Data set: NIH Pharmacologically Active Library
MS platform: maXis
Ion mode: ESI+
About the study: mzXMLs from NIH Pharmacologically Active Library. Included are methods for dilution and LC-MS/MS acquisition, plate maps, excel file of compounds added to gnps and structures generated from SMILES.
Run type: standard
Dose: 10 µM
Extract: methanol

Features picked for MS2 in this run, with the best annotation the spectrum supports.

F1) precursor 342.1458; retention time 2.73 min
45.0245 17
88.9678 14 C2HO2S+
98.0930 19
108.0439 25 C6H6NO+
112.1117 49 C7H14N+
120.0403 16
133.0283 19 C8H5O2+
134.0334 12 C6H4N3O+
144.9648 19
173.1568 17
176.0075 18
195.9254 23
198.9907 20
207.0128 15
214.0147 100 C8H8NO4S+
214.9570 20
215.0105 21 C7H7N2O4S+
216.0030 21
216.0245 23
287.8864 22
318.3500 22
329.2770 11
What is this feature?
[M+H]+ of C15H23N3O4S: Sulpiride, CCN1CCCC1CNC(=O)c1cc(S(N)(=O)=O)ccc1OC, or an isomer much like it. Class: Benzene and substituted derivatives.
Ranked candidates for C15H23N3O4S [M+H]+: Sulpiride, CCN1CCCC1CNC(=O)c1cc(S(N)(=O)=O)ccc1OC, p=0.43 | CCN1CCC(CNC(=O)c2cc(S(N)(=O)=O)ccc2OC)C1, p=0.04 | something else, p=0.53

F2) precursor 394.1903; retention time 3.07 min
116.1055 25 C6H14NO+
120.0543 15 C6H6N3+
123.1193 15
126.0540 6 C6H8NO2+
150.8466 14
153.0350 10
161.9563 13
174.9423 15
187.0844 100 C11H11N2O+ from *CCc1c(C)nc2ccccn2c1=O
188.0904 15
189.2305 7
195.0377 12
199.0300 10
203.1082 11 C13H15O2+
217.1101 19
236.9371 15
256.9567 12
285.1777 15 C18H22FN2+
296.8022 8
300.9934 11
323.1229 13
345.2121 11
Which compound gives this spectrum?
Best structure, with high confidence: Pirenperone, Cc1nc2ccccn2c(=O)c1CCN1CCC(C(=O)c2ccc(F)cc2)CC1 (C23H24FN3O2, [M+H]+).
Ranked candidates for C23H24FN3O2 [M+H]+: Pirenperone, Cc1nc2ccccn2c(=O)c1CCN1CCC(C(=O)c2ccc(F)cc2)CC1, p=0.95 | something else, p=0.05

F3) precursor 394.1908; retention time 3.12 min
85.9728 13
99.9826 13
108.0129 15
119.0571 32
120.0534 17 C6H6N3+
145.1351 14
149.0164 7
159.0014 14
184.8942 5
187.0861 100
187.9405 4
188.0933 15
194.0412 19
207.0702 12
209.0943 12
280.9185 12
302.1929 6
303.0655 11
308.1593 13
313.2252 10
346.8709 12
377.9024 11
Annotation?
Best structure, with high confidence: Pirenperone, Cc1nc2ccccn2c(=O)c1CCN1CCC(C(=O)c2ccc(F)cc2)CC1 (C23H24FN3O2, [M+H]+). Class: Organooxygen compounds.
Ranked candidates for C23H24FN3O2 [M+H]+: Pirenperone, Cc1nc2ccccn2c(=O)c1CCN1CCC(C(=O)c2ccc(F)cc2)CC1, p=0.95 | something else, p=0.05

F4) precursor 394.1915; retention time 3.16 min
102.0893 15 C5H12NO+
119.0624 20 C4H8FN2O+
149.0261 11
159.0943 14
160.0924 6
174.9865 10
175.0899 11 C12H12F+
187.0855 100
188.0906 13
202.9948 14
272.8641 9
291.1953 15
315.2151 9
324.2079 18
334.9026 9
376.4335 7
394.1971 8
Which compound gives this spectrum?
Best structure, with high confidence: Pirenperone, Cc1nc2ccccn2c(=O)c1CCN1CCC(C(=O)c2ccc(F)cc2)CC1 (C23H24FN3O2, [M+H]+). Class: Organooxygen compounds.
Ranked candidates for C23H24FN3O2 [M+H]+: Pirenperone, Cc1nc2ccccn2c(=O)c1CCN1CCC(C(=O)c2ccc(F)cc2)CC1, p=0.97 | something else, p=0.03

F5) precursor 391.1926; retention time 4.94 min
120.8661 13
123.1171 10 C9H15+
139.0968 12
149.0271 21
158.9963 12
162.8695 10
165.0706 38 C13H9+
166.0771 100
167.0763 18
169.0719 11
172.0717 12
187.0812 11
200.0338 11
200.8115 11
201.0446 72
202.0486 15
203.0470 23
210.9171 11
232.8436 12
238.8835 10
268.9428 12
290.2465 10
Best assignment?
Best structure, with high confidence: Meclizine, Cc1cccc(CN2CCN(C(c3ccccc3)c3ccc(Cl)cc3)CC2)c1 (C25H27ClN2, [M+H]+). Class: Benzene and substituted derivatives.
Ranked candidates for C25H27ClN2 [M+H]+: Meclizine, Cc1cccc(CN2CCN(C(c3ccccc3)c3ccc(Cl)cc3)CC2)c1, p=1.00 | something else, p=0.00

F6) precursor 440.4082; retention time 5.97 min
102.0901 24 C5H12NO+
109.0976 5
109.9474 5
116.0530 5
123.1159 12 C9H15+
124.1186 5
137.1345 5
212.8354 5
246.1927 5
283.1751 5
283.2615 97 C18H35O2+
284.2642 18
284.3230 5
285.2707 9
300.2899 13 C18H38NO2+
302.2971 5
340.3205 100 C21H42NO2+
341.3219 28
380.1698 5
384.3329 7
386.8661 5
440.4120 9 C27H54NO3+ precursor
Identity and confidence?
Likely formula C27H53NO3 ([M+H]+, ion C27H54NO3+). Class: Fatty Acyls.
Ranked candidates for C27H53NO3 [M+H]+: CCCCCCCCCCCCCCCC(=O)OCCN1C(C)(C)CC(O)CC1(C)C (in silico), p=0.21 | something else, p=0.79

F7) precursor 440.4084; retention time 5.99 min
70.9917 5
102.0912 29 C5H12NO+
109.0997 4
128.1053 7 C7H14NO+
129.0687 4 C10H9+
139.8822 4
143.0353 4
177.0834 4
244.0986 4
244.9545 5
248.1579 5
283.2619 100 C18H35O2+
284.2656 17
285.2703 6
287.0939 6
300.2914 11 C18H38NO2+
340.3203 82 C21H42NO2+
341.3188 31 C25H41+ (C2H13NO3 lost)
384.3373 6
424.7740 4
438.3895 4
440.4053 10 C27H54NO3+ precursor
What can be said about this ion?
Likely formula C27H53NO3 ([M+H]+, ion C27H54NO3+). Class: Fatty Acyls.
Ranked candidates for C27H53NO3 [M+H]+: CCCCCCCCCCCCCCCC(=O)OCCN1C(C)(C)CC(O)CC1(C)C (in silico), p=0.21 | something else, p=0.79

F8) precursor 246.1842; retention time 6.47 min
131.1526 3
133.0743 3
174.1260 4 C12H16N+ (C4H8O lost)
175.0955 4
176.1070 4 C11H14NO+ (C5H10 lost)
190.1230 5 C12H16NO+ (C4H8 lost)
200.1052 5
201.1105 5
205.0759 3
214.1229 11
215.1286 7
216.1354 22 C14H18NO+ (C2H6 lost)
217.1326 3
221.1032 8
230.1523 100 C15H20NO+ (CH4 lost)
230.8556 3
231.1599 61
232.1606 11
233.1535 4
246.1843 92 C16H24NO+ precursor
Identity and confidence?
Likely formula C16H23NO ([M+H]+, ion C16H24NO+).
Ranked candidates for C16H23NO [M+H]+: 5,7-ditert-butyl-2-methyl-1,3-benzoxazole, Cc1nc2cc(C(C)(C)C)cc(C(C)(C)C)c2o1, p=0.33 | 6,8-ditert-butyl-2H-pyrano[2,3-c]pyridine, CC(C)(C)c1cc2c(c(C(C)(C)C)n1)OCC=C2, p=0.04 | something else, p=0.63

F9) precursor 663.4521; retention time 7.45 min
123.1151 15 C9H15+
125.0195 14
164.9261 13
247.2088 13
289.0974 32
306.2551 13
327.0746 17 C18H16O4P+
339.2957 16
345.1587 31
439.1950 39
495.2649 81 C30H40O4P+
496.2653 30
551.3235 100 C34H48O4P+
552.3283 35
606.8638 15
607.3913 58 C38H56O4P+ (C4H8 lost)
608.3843 39
609.3796 17
609.4111 19 C38H58O4P+ (C4H6 lost)
661.4238 17
661.4672 15
663.4455 30 C42H64O4P+ precursor
Which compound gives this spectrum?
Composition C42H64O4P+; not identified further.
Ranked candidates for C42H63O4P [M+H]+: Tris(2,4-di-tert-butylphenyl)phosphate, CC(C)(C)c1ccc(OP(=O)(Oc2ccc(C(C)(C)C)cc2C(C)(C)C)Oc2ccc(C(C)(C)C)cc2C(C)(C)C)c(C(C)(C)C)c1, p=0.20 | CC(C)(C)c1cc(OP(=O)(Oc2ccc(C(C)(C)C)cc2C(C)(C)C)Oc2ccc(C(C)(C)C)cc2C(C)(C)C)cc(C(C)(C)C)c1, p=0.04 | tris(2,6-ditert-butylphenyl) phosphate, CC(C)(C)c1cccc(C(C)(C)C)c1OP(=O)(Oc1c(C(C)(C)C)cccc1C(C)(C)C)Oc1c(C(C)(C)C)cccc1C(C)(C)C, p=0.03 | tris(2,5-ditert-butylphenyl) phosphate, CC(C)(C)c1ccc(C(C)(C)C)c(OP(=O)(Oc2cc(C(C)(C)C)ccc2C(C)(C)C)Oc2cc(C(C)(C)C)ccc2C(C)(C)C)c1, p=0.03 | something else, p=0.70

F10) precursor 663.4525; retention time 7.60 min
136.1062 12
284.1472 13
289.1073 16
303.2564 12
345.1549 21
439.1918 26
464.9250 14
474.1500 12
495.2640 46 C30H40O4P+
496.2689 25
505.3218 12
537.3891 20
551.3262 100 C34H48O4P+
552.3298 18
553.3188 20
553.3595 12
607.3880 61 C38H56O4P+ (C4H8 lost)
608.3937 38
627.8807 12
661.4639 42
663.4461 32 C42H64O4P+ precursor
663.4523 39 C42H64O4P+ precursor
What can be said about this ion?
Composition C42H64O4P+; not identified further.
Ranked candidates for C42H63O4P [M+H]+: Tris(2,4-di-tert-butylphenyl)phosphate, CC(C)(C)c1ccc(OP(=O)(Oc2ccc(C(C)(C)C)cc2C(C)(C)C)Oc2ccc(C(C)(C)C)cc2C(C)(C)C)c(C(C)(C)C)c1, p=0.21 | tris(2,6-ditert-butylphenyl) phosphate, CC(C)(C)c1cccc(C(C)(C)C)c1OP(=O)(Oc1c(C(C)(C)C)cccc1C(C)(C)C)Oc1c(C(C)(C)C)cccc1C(C)(C)C, p=0.08 | tris(2,5-ditert-butylphenyl) phosphate, CC(C)(C)c1ccc(C(C)(C)C)c(OP(=O)(Oc2cc(C(C)(C)C)ccc2C(C)(C)C)Oc2cc(C(C)(C)C)ccc2C(C)(C)C)c1, p=0.03 | something else, p=0.68

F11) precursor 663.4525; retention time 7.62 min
212.1506 13
219.1770 13
289.0971 21
311.2841 18
345.1644 24
383.1363 18 C22H24O4P+
384.1266 19
397.2423 13
439.1967 33
441.2203 16 C26H34O4P+
495.2645 62 C30H40O4P+
496.2724 17
519.2423 15
551.3273 100 C34H48O4P+
552.3384 60
553.3339 17
607.3871 98 C38H56O4P+ (C4H8 lost)
608.3821 29
623.4119 16
661.4658 16
661.4863 17
663.4447 25 C42H64O4P+ precursor
Which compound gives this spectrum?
Composition C42H64O4P+; not identified further.
Ranked candidates for C42H63O4P [M+H]+: Tris(2,4-di-tert-butylphenyl)phosphate, CC(C)(C)c1ccc(OP(=O)(Oc2ccc(C(C)(C)C)cc2C(C)(C)C)Oc2ccc(C(C)(C)C)cc2C(C)(C)C)c(C(C)(C)C)c1, p=0.43 | tris(2,6-ditert-butylphenyl) phosphate, CC(C)(C)c1cccc(C(C)(C)C)c1OP(=O)(Oc1c(C(C)(C)C)cccc1C(C)(C)C)Oc1c(C(C)(C)C)cccc1C(C)(C)C, p=0.04 | tris(2,5-ditert-butylphenyl) phosphate, CC(C)(C)c1ccc(C(C)(C)C)c(OP(=O)(Oc2cc(C(C)(C)C)ccc2C(C)(C)C)Oc2cc(C(C)(C)C)ccc2C(C)(C)C)c1, p=0.03 | something else, p=0.50

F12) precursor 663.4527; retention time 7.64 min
142.1509 8
345.0976 9
345.1577 17 C20H26O3P+
383.1342 14
401.2274 12 C24H34O3P+
402.2350 9
439.1990 23 C26H32O4P+
440.2146 16
441.0808 9
495.2554 24
495.2710 22
519.2687 16
533.2025 9
551.3270 100 C34H48O4P+
552.3309 18
553.3461 10 C34H50O4P+
607.3857 36 C38H56O4P+ (C4H8 lost)
608.3926 17
660.4650 10
661.4607 12
661.4969 12
663.4460 24 C42H64O4P+ precursor
What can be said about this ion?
Composition C42H64O4P+; not identified further.
Ranked candidates for C42H63O4P [M+H]+: Tris(2,4-di-tert-butylphenyl)phosphate, CC(C)(C)c1ccc(OP(=O)(Oc2ccc(C(C)(C)C)cc2C(C)(C)C)Oc2ccc(C(C)(C)C)cc2C(C)(C)C)c(C(C)(C)C)c1, p=0.14 | tris(2,6-ditert-butylphenyl) phosphate, CC(C)(C)c1cccc(C(C)(C)C)c1OP(=O)(Oc1c(C(C)(C)C)cccc1C(C)(C)C)Oc1c(C(C)(C)C)cccc1C(C)(C)C, p=0.06 | something else, p=0.80

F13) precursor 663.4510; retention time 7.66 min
171.0992 17
186.1087 17
205.9347 17
289.0991 24
324.8965 17
345.1561 35
439.2011 48 C26H32O4P+
441.1890 17
483.3207 17
495.2601 100 C30H40O4P+
496.2692 21
498.5302 16
551.3239 99 C34H48O4P+
552.3342 36
553.3351 34
607.3878 70 C38H56O4P+ (C4H8 lost)
608.3914 58
609.3969 24
633.9993 17
661.4296 23
661.4811 26
663.4546 51 C42H64O4P+ precursor
Identity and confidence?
Composition C42H64O4P+; not identified further.
Ranked candidates for C42H63O4P [M+H]+: Tris(2,4-di-tert-butylphenyl)phosphate, CC(C)(C)c1ccc(OP(=O)(Oc2ccc(C(C)(C)C)cc2C(C)(C)C)Oc2ccc(C(C)(C)C)cc2C(C)(C)C)c(C(C)(C)C)c1, p=0.43 | tris(2,6-ditert-butylphenyl) phosphate, CC(C)(C)c1cccc(C(C)(C)C)c1OP(=O)(Oc1c(C(C)(C)C)cccc1C(C)(C)C)Oc1c(C(C)(C)C)cccc1C(C)(C)C, p=0.08 | something else, p=0.49

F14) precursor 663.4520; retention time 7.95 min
109.0997 15 C8H13+
161.1117 12
228.1482 11
242.1310 14
249.1433 12
251.0546 11
271.8134 12
308.1087 12
327.0696 23
345.1635 15
383.1400 42 C22H24O4P+
439.2054 77 C26H32O4P+
440.2187 21
459.0129 12
495.2634 100 C30H40O4P+
496.2624 35
551.3246 85 C34H48O4P+
552.3253 29
553.3187 21
620.5311 11
661.4433 22
663.4527 14 C42H64O4P+ precursor
Annotation?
Composition C42H64O4P+; not identified further.
Ranked candidates for C42H63O4P [M+H]+: Tris(2,4-di-tert-butylphenyl)phosphate, CC(C)(C)c1ccc(OP(=O)(Oc2ccc(C(C)(C)C)cc2C(C)(C)C)Oc2ccc(C(C)(C)C)cc2C(C)(C)C)c(C(C)(C)C)c1, p=0.43 | tris(2,6-ditert-butylphenyl) phosphate, CC(C)(C)c1cccc(C(C)(C)C)c1OP(=O)(Oc1c(C(C)(C)C)cccc1C(C)(C)C)Oc1c(C(C)(C)C)cccc1C(C)(C)C, p=0.05 | tris(2,5-ditert-butylphenyl) phosphate, CC(C)(C)c1ccc(C(C)(C)C)c(OP(=O)(Oc2cc(C(C)(C)C)ccc2C(C)(C)C)Oc2cc(C(C)(C)C)ccc2C(C)(C)C)c1, p=0.04 | something else, p=0.48

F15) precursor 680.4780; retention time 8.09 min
147.1194 5
225.1368 4
251.0448 12 C12H12O4P+
327.0779 17
363.1687 4 C20H28O4P+
383.1391 44 C22H24O4P+
384.1440 21
439.2041 69 C26H32O4P+
440.2019 22 C25H31NO4P+
441.2105 10
495.2634 100 C30H40O4P+
496.2688 36
497.2755 9 C30H42O4P+
551.3275 74 C34H48O4P+
552.3306 35
553.3344 6
607.3875 44 C38H56O4P+ (C4H11N lost)
608.3929 19
609.3910 11
663.4484 12 C42H64O4P+ (NH3 lost)
664.4565 5
665.4554 6
Best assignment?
Composition C42H67NO4P+; not identified further.

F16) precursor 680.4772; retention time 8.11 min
225.1408 4
251.0476 4
327.0740 11 C18H16O4P+
328.0848 5
363.1785 5
383.1390 27 C22H24O4P+
384.1443 9
385.1443 4
439.2023 70 C26H32O4P+
440.2058 27
441.2112 4
495.2638 100 C30H40O4P+
496.2631 33 C29H39NO4P+
497.2704 11
551.3239 71 C34H48O4P+
552.3285 18
553.3215 7
607.3897 49 C38H56O4P+ (C4H11N lost)
608.3901 22
609.3977 8 C38H58O4P+ (C4H9N lost)
663.4487 12 C42H64O4P+ (NH3 lost)
664.4519 11 C41H63NO4P+ (CH4 lost)
Identity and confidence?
Composition C42H67NO4P+; not identified further. Class: Organic phosphoric acids and derivatives.

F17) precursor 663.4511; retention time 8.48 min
123.0885 10
137.1321 10 C10H17+
140.1411 10
151.0032 9
226.0844 10
251.0473 25
311.2910 12
327.0751 36 C18H16O4P+
327.1044 16
328.0784 12
383.1447 42
439.2018 100 C26H32O4P+
440.2075 22
495.2624 82 C30H40O4P+
496.2649 37
497.2642 12
547.4756 10
551.3246 50 C34H48O4P+
552.3299 25
607.3892 26 C38H56O4P+ (C4H8 lost)
608.4008 20
661.4500 11
What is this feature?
Composition C42H64O4P+; not identified further.
Ranked candidates for C42H63O4P [M+H]+: Tris(2,4-di-tert-butylphenyl)phosphate, CC(C)(C)c1ccc(OP(=O)(Oc2ccc(C(C)(C)C)cc2C(C)(C)C)Oc2ccc(C(C)(C)C)cc2C(C)(C)C)c(C(C)(C)C)c1, p=0.31 | tris(2,6-ditert-butylphenyl) phosphate, CC(C)(C)c1cccc(C(C)(C)C)c1OP(=O)(Oc1c(C(C)(C)C)cccc1C(C)(C)C)Oc1c(C(C)(C)C)cccc1C(C)(C)C, p=0.05 | something else, p=0.64
